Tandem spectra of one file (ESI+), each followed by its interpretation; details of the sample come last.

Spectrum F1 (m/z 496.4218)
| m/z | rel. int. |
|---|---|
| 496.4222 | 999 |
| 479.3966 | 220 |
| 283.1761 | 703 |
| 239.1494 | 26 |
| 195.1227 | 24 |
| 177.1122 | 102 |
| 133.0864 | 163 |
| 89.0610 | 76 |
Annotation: Ion formula C26H58NO7+; adduct and structure open. Likely class: Organooxygen compounds. Retention time: 2.5 min.
Peak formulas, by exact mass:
  m/z 496.4222 precursor
  m/z 479.3966 C26H55O7+
  m/z 283.1761 C12H27O7+

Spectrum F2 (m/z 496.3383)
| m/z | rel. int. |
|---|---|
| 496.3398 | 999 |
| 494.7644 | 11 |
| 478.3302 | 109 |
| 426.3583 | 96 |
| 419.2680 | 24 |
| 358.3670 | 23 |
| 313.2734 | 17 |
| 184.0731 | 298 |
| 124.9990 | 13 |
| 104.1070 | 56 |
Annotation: Level 3: LPC 16:0 | C24H50NO7P | [M+H]+. The spectrum gives chain length, not branching or attachment site. Retention time: 1.6 min.
Peak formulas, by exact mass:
  m/z 496.3398 precursor
  m/z 478.3302 C24H49NO6P+
  m/z 358.3670 C22H48NO2+
  m/z 313.2734 C19H37O3+
  m/z 184.0731 C5H15NO4P+
  m/z 124.9990 C2H6O4P+
  m/z 104.1070 C5H14NO+

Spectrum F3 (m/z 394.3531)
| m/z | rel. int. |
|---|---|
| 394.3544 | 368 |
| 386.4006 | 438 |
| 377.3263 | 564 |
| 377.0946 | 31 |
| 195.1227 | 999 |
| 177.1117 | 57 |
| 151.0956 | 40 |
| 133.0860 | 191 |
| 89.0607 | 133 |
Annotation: Ion C21H48NO5+, likely [M+NH4]+ of C21H44O5; structure open. Likely class: Organooxygen compounds. Retention time: 2.1 min.
Peak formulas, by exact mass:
  m/z 394.3544 precursor
  m/z 377.3263 C21H45O5+
  m/z 195.1227 C8H19O5+
Ranked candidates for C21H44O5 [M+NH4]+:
  26% 2-[2-[2-(2-tridecoxyethoxy)ethoxy]ethoxy]ethanol, CCCCCCCCCCCCCOCCOCCOCCOCCO
  3% 2-[2-[2-[2-(11-methyldodecoxy)ethoxy]ethoxy]ethoxy]ethanol, CC(C)CCCCCCCCCCOCCOCCOCCOCCO
  71% something else

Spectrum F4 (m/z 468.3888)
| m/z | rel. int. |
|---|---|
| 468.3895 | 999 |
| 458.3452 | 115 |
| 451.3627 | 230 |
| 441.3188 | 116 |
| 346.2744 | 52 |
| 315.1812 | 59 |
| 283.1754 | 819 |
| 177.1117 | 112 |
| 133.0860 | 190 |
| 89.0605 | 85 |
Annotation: Ion C24H54NO7+, likely [M+NH4]+ of C24H50O7; structure open. Likely class: Organooxygen compounds. Retention time: 1.6 min.
Peak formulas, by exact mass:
  m/z 468.3895 precursor
  m/z 451.3627 C24H51O7+
  m/z 283.1754 C12H27O7+
Ranked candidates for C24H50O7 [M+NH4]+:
  45% Hexaethylene glycol monododecyl ether, CCCCCCCCCCCCOCCOCCOCCOCCOCCOCCO
  4% CCCCCCCCCCC(C)OCCOCCOCCOCCOCCOCCO (in silico)
  3% CCCCCCCC(CCCC)OCCOCCOCCOCCOCCOCCO
  48% something else

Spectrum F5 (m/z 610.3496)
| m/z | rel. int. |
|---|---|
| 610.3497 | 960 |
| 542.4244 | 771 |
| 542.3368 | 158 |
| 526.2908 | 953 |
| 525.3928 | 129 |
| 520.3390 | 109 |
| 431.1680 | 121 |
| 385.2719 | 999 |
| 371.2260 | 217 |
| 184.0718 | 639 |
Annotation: Fragments are those of a phosphatidylcholine. Mass fits PC 24:6, C32H52NO8P, as [M+H]+. Sum composition; the individual chains are not resolved. Retention time: 1.3 min.
Peak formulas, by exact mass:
  m/z 610.3497 precursor
  m/z 526.2908 C27H45NO7P+
  m/z 431.1680 C19H30NO8P+•
  m/z 184.0718 C9H12O4+•

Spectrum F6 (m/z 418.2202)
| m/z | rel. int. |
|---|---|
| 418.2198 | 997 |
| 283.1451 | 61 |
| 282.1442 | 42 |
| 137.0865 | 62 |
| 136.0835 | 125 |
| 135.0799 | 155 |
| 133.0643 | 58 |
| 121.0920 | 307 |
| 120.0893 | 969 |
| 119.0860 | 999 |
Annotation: Unknown. Retention time: 0.7 min.

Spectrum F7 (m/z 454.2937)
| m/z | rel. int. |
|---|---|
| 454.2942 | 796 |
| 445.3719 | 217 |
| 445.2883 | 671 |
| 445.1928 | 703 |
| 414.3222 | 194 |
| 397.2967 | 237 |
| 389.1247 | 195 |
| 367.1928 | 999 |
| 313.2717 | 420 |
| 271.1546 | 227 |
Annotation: LPE 16:0, C21H44NO7P, [M+H]+; lysophosphatidylethanolamine by its class-specific fragments. Retention time: 1.6 min.
Peak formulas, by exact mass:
  m/z 454.2942 precursor
  m/z 313.2717 C19H37O3+

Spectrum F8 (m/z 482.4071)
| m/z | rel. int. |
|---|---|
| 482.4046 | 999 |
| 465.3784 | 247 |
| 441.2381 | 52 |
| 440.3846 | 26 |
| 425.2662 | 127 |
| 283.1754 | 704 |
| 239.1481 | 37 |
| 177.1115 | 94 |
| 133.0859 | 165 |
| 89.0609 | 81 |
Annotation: Ion C25H56NO7+, likely [M+NH4]+ of C25H52O7; structure open. Likely class: Organooxygen compounds. Retention time: 2.1 min.
Peak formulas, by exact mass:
  m/z 482.4046 precursor
  m/z 465.3784 C25H53O7+
  m/z 283.1754 C12H27O7+
  m/z 239.1481 C10H23O6+
Ranked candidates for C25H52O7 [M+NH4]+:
  22% CCCCCCCCCCCCCOCCOCCOCCOCCOCCOCCO
  10% CCCCCCCCCCCC(C)OCCOCCOCCOCCOCCOCCO (in silico)
  68% something else

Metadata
Method: QTOF positive mode
Run type: pooled QC
Project: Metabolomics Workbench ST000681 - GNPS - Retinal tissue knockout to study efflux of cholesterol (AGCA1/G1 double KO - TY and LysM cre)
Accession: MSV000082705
